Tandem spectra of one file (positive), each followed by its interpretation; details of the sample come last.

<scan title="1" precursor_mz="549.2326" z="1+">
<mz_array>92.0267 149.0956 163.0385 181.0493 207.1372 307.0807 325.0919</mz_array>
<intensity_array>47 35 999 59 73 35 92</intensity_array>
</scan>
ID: C28H37O11+; most likely C28H36O11 as [M+H]+. No structure assigned. Confidence 0.92.
Candidates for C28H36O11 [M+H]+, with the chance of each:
CC1=CC(=O)CC(C)(C)C1(O)C=CC(C)OC1OC(COC(=O)C=Cc2ccc(O)c(O)c2)C(O)C(O)C1O, p=0.30
CC(=O)C=CC1=C(C)C(O)C(OC2OC(COC(=O)C=Cc3ccc(O)c(O)c3)C(O)C(O)C2O)CC1(C)C, p=0.27
other, p=0.43
Peak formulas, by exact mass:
325.0919: C15H17O8+
207.1372: C13H19O2+
181.0493: C9H9O4+
163.0385: C9H7O3+

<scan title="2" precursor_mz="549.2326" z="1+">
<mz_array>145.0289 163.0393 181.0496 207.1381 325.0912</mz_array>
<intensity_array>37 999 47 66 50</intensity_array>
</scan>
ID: Composition C28H37O11+; not identified further. Confidence 0.99.
Peak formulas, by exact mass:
325.0912: C15H17O8+
207.1381: C13H19O2+
181.0496: C9H9O4+
163.0393: C9H7O3+

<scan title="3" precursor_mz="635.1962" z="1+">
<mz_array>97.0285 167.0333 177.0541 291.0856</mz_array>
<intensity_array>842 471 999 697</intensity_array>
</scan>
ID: Composition C30H35O15+; not identified further. Confidence 0.94.
Peak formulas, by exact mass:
291.0856: C15H15O6+
177.0541: C10H9O3+
167.0333: C8H7O4+
97.0285: C5H5O2+

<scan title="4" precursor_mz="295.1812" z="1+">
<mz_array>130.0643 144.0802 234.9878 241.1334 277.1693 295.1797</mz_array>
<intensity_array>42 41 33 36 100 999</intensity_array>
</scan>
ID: Composition C19H23N2O+; not identified further. Confidence 1.00.
Candidates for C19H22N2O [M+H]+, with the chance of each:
cinchonine, C=CC1CN2CCC1CC2C(O)c1ccnc2ccccc12, p=0.36
other, p=0.64
Peak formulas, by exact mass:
295.1797: C19H23N2O+ (precursor)
277.1693: C19H21N2+
241.1334: C15H17N2O+
144.0802: C10H10N+
130.0643: C9H8N+

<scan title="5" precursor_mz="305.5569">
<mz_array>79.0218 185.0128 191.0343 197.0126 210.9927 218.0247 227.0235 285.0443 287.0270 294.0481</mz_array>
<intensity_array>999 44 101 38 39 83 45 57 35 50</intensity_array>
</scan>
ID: Unknown.

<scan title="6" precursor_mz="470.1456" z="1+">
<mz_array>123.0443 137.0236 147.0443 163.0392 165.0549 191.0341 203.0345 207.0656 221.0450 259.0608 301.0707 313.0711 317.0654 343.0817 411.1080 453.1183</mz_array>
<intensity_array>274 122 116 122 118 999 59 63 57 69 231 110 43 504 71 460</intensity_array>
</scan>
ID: C24H24NO9+; most likely C24H20O9 as [M+NH4]+. No structure assigned. Confidence 1.00.
Candidates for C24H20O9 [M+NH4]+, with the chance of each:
Cinchonain-Ib, O=C1CC(c2ccc(O)c(O)c2)c2c(cc(O)c3c2OC(c2ccc(O)c(O)c2)C(O)C3)O1, p=0.45
cinchonain Id, O=C1CC(c2ccc(O)c(O)c2)c2c(O)cc3c(c2O1)CC(O)C(c1ccc(O)c(O)c1)O3, p=0.12
other, p=0.43
Peak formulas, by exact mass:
453.1183: C24H21O9+
411.1080: C22H19O8+
343.0817: C18H15O7+
317.0654: C16H13O7+
313.0711: C17H13O6+
301.0707: C16H13O6+
259.0608: C14H11O5+
221.0450: C11H9O5+
207.0656: C11H11O4+
203.0345: C11H7O4+
191.0341: C10H7O4+
165.0549: C9H9O3+
163.0392: C9H7O3+
147.0443: C9H7O2+
137.0236: C7H5O3+
123.0443: C7H7O2+

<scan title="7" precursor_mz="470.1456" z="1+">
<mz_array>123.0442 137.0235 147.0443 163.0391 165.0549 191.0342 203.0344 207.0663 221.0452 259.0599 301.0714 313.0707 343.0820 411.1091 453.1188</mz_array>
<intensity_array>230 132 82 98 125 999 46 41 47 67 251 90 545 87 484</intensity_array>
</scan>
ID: C24H24NO9+; most likely C24H20O9 as [M+NH4]+. No structure assigned. Confidence 1.00.
Candidates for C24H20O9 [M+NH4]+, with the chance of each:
Cinchonain-Ib, O=C1CC(c2ccc(O)c(O)c2)c2c(cc(O)c3c2OC(c2ccc(O)c(O)c2)C(O)C3)O1, p=0.45
cinchonain Id, O=C1CC(c2ccc(O)c(O)c2)c2c(O)cc3c(c2O1)CC(O)C(c1ccc(O)c(O)c1)O3, p=0.12
other, p=0.43
Peak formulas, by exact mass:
453.1188: C24H21O9+
343.0820: C18H15O7+
313.0707: C17H13O6+
301.0714: C16H13O6+
259.0599: C14H11O5+
221.0452: C11H9O5+
203.0344: C11H7O4+
191.0342: C10H7O4+
165.0549: C9H9O3+
163.0391: C9H7O3+
147.0443: C9H7O2+
137.0235: C7H5O3+
123.0442: C7H7O2+

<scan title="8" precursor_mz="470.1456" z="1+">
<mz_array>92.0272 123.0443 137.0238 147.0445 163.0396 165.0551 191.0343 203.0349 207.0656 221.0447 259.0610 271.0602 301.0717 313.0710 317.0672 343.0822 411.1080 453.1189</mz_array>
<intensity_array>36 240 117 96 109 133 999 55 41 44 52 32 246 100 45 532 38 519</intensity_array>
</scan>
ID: C24H24NO9+; most likely C24H20O9 as [M+NH4]+. No structure assigned. Confidence 1.00.
Candidates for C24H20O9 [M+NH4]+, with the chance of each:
Cinchonain-Ib, O=C1CC(c2ccc(O)c(O)c2)c2c(cc(O)c3c2OC(c2ccc(O)c(O)c2)C(O)C3)O1, p=0.45
cinchonain Id, O=C1CC(c2ccc(O)c(O)c2)c2c(O)cc3c(c2O1)CC(O)C(c1ccc(O)c(O)c1)O3, p=0.12
other, p=0.43
Peak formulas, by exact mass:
453.1189: C24H21O9+
343.0822: C18H15O7+
313.0710: C17H13O6+
259.0610: C14H11O5+
221.0447: C11H9O5+
207.0656: C11H11O4+
203.0349: C11H7O4+
191.0343: C10H7O4+
165.0551: C9H9O3+
163.0396: C9H7O3+
147.0445: C9H7O2+
137.0238: C7H5O3+
123.0443: C7H7O2+

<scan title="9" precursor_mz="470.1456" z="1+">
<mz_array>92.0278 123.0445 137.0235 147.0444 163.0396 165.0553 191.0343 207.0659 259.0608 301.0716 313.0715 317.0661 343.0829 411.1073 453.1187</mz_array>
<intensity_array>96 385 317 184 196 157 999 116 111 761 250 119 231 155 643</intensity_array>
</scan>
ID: Composition C24H24NO9+; not identified further. Likely class: Flavonoids. Confidence 1.00.
Peak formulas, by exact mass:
453.1187: C24H21O9+
411.1073: C22H19O8+
343.0829: C21H13NO4+•
317.0661: C16H13O7+
313.0715: C17H13O6+
301.0716: C16H13O6+
259.0608: C14H11O5+
207.0659: C11H11O4+
191.0343: C10H7O4+
165.0553: C9H9O3+
163.0396: C9H7O3+
147.0444: C9H7O2+
137.0235: C7H5O3+
123.0445: C7H7O2+

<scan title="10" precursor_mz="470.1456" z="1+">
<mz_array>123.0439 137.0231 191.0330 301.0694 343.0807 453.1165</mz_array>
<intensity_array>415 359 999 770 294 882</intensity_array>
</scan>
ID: C24H24NO9+; most likely C24H20O9 as [M+NH4]+. No structure assigned. Likely class: Flavonoids. Confidence 0.97.
Candidates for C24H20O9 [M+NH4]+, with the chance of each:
Cinchonain-Ib, O=C1CC(c2ccc(O)c(O)c2)c2c(cc(O)c3c2OC(c2ccc(O)c(O)c2)C(O)C3)O1, p=0.45
cinchonain Id, O=C1CC(c2ccc(O)c(O)c2)c2c(O)cc3c(c2O1)CC(O)C(c1ccc(O)c(O)c1)O3, p=0.12
other, p=0.43
Peak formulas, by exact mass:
343.0807: C18H15O7+
191.0330: C10H7O4+
137.0231: C7H5O3+
123.0439: C7H7O2+

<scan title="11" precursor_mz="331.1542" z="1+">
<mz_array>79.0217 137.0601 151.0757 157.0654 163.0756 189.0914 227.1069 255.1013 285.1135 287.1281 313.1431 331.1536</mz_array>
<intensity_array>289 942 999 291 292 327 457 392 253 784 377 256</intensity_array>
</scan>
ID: Composition C19H23O5+; not identified further. Confidence 1.00.
Candidates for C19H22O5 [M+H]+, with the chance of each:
Tetrahydrosappanone A Trimethyl Ether, COc1ccc2c(c1)OCC(Cc1ccc(OC)c(OC)c1)C2O, p=0.08
COc1cc(C2Cc3cc(CCCO)cc(OC)c3O2)ccc1O (in silico), p=0.07
Fragransol B, COc1cc(C2Oc3c(OC)cc(CCO)cc3C2C)ccc1O, p=0.04
other, p=0.81
Peak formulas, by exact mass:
331.1536: C19H23O5+ (precursor)
313.1431: C19H21O4+
287.1281: C17H19O4+
255.1013: C16H15O3+
227.1069: C15H15O2+
189.0914: C12H13O2+
163.0756: C10H11O2+
157.0654: C11H9O+
151.0757: C9H11O2+
137.0601: C8H9O2+

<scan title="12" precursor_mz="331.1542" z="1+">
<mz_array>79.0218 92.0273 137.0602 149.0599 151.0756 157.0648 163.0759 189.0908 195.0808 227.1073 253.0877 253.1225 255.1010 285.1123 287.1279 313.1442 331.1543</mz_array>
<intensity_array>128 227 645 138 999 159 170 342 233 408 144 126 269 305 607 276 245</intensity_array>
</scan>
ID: Composition C19H23O5+; not identified further. Confidence 1.00.
Candidates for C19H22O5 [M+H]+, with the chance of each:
Tetrahydrosappanone A Trimethyl Ether, COc1ccc2c(c1)OCC(Cc1ccc(OC)c(OC)c1)C2O, p=0.08
COc1cc(C2Cc3cc(CCCO)cc(OC)c3O2)ccc1O (in silico), p=0.07
Fragransol B, COc1cc(C2Oc3c(OC)cc(CCO)cc3C2C)ccc1O, p=0.04
other, p=0.81
Peak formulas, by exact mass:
331.1543: C19H23O5+ (precursor)
313.1442: C19H21O4+
287.1279: C17H19O4+
285.1123: C17H17O4+
255.1010: C16H15O3+
253.1225: C17H17O2+
227.1073: C15H15O2+
195.0808: C14H11O+
189.0908: C12H13O2+
163.0759: C10H11O2+
157.0648: C11H9O+
151.0756: C9H11O2+
149.0599: C9H9O2+
137.0602: C8H9O2+

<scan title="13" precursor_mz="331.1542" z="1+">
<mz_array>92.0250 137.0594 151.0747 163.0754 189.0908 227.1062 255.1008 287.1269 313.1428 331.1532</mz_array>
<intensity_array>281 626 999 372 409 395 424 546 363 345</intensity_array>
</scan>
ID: Composition C19H23O5+; not identified further. Confidence 1.00.
Candidates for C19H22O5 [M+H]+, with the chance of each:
Tetrahydrosappanone A Trimethyl Ether, COc1ccc2c(c1)OCC(Cc1ccc(OC)c(OC)c1)C2O, p=0.08
COc1cc(C2Cc3cc(CCCO)cc(OC)c3O2)ccc1O (in silico), p=0.07
Fragransol B, COc1cc(C2Oc3c(OC)cc(CCO)cc3C2C)ccc1O, p=0.04
other, p=0.81
Peak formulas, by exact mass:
331.1532: C19H23O5+ (precursor)
313.1428: C19H21O4+
287.1269: C17H19O4+
255.1008: C16H15O3+
227.1062: C15H15O2+
189.0908: C12H13O2+
163.0754: C10H11O2+
151.0747: C9H11O2+
137.0594: C8H9O2+
92.0250: C6H4O+•

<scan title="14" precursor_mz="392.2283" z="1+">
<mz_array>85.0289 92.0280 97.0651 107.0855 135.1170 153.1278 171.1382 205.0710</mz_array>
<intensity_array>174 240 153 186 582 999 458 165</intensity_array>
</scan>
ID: Level 3: related to the [M+NH4]+ ion of 2-(hydroxymethyl)-6-(6-hydroxy-6-methyl-3-propan-2-ylcyclohex-3-en-1-yl)oxyoxane-3,4,5-triol, CC(C)C1=CCC(C)(O)C(OC2OC(CO)C(O)C(O)C2O)C1, with +C2H2O (+42.0106 Da). Likely C18H30O8, observed as [M+NH4]+. The link is tentative. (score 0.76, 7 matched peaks).
Peak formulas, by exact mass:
205.0710: C8H13O6+
171.1382: C10H19O2+
153.1278: C10H17O+
135.1170: C10H15+
107.0855: C8H11+
97.0651: C6H9O+
85.0289: C4H5O2+

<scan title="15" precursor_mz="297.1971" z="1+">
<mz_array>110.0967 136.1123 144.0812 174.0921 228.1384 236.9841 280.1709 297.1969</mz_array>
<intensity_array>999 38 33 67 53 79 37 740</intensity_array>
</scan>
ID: Best ion formula, uncertain: C19H25N2O+. Confidence 0.79.
Peak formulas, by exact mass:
297.1969: C19H25N2O+ (precursor)
228.1384: C15H18NO+
174.0921: C11H12NO+
110.0967: C7H12N+

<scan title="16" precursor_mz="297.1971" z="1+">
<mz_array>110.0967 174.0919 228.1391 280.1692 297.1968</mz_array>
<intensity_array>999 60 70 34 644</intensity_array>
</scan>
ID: Best ion formula, uncertain: C19H25N2O+. Confidence 0.79.
Peak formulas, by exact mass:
297.1968: C19H25N2O+ (precursor)
228.1391: C15H18NO+
174.0919: C11H12NO+
110.0967: C7H12N+

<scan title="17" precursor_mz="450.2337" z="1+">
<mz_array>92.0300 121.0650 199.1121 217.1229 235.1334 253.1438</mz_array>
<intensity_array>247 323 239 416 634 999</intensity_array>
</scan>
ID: C20H36NO10+; most likely C20H32O10 as [M+NH4]+. No structure assigned. Confidence 0.95.
Peak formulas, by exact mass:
253.1438: C14H21O4+
235.1334: C14H19O3+
217.1229: C14H17O2+
199.1121: C14H15O+
121.0650: C8H9O+

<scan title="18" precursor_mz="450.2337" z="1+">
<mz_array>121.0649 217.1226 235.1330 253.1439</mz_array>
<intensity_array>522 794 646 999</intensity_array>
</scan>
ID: C20H36NO10+; most likely C20H32O10 as [M+NH4]+. No structure assigned. Confidence 0.96.
Peak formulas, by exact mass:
253.1439: C14H21O4+
235.1330: C14H19O3+
217.1226: C14H17O2+
121.0649: C8H9O+

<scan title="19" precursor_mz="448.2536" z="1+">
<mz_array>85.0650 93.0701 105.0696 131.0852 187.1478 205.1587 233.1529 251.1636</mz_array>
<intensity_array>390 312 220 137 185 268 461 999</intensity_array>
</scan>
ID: C21H38NO9+; most likely C21H34O9 as [M+NH4]+. No structure assigned. Confidence 0.78.
Peak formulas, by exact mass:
251.1636: C15H23O3+
233.1529: C15H21O2+
205.1587: C14H21O+
187.1478: C14H19+
131.0852: C10H11+
105.0696: C8H9+
93.0701: C7H9+
85.0650: C5H9O+

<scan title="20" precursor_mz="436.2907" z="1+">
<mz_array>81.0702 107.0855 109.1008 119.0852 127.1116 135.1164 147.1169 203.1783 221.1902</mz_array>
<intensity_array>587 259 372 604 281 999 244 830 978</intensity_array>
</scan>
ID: C21H42NO8+; most likely C21H38O8 as [M+NH4]+. No structure assigned. Confidence 0.95.
Peak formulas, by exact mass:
221.1902: C15H25O+
147.1169: C11H15+
135.1164: C10H15+
127.1116: C8H15O+
119.0852: C9H11+
109.1008: C8H13+
107.0855: C8H11+
81.0702: C6H9+
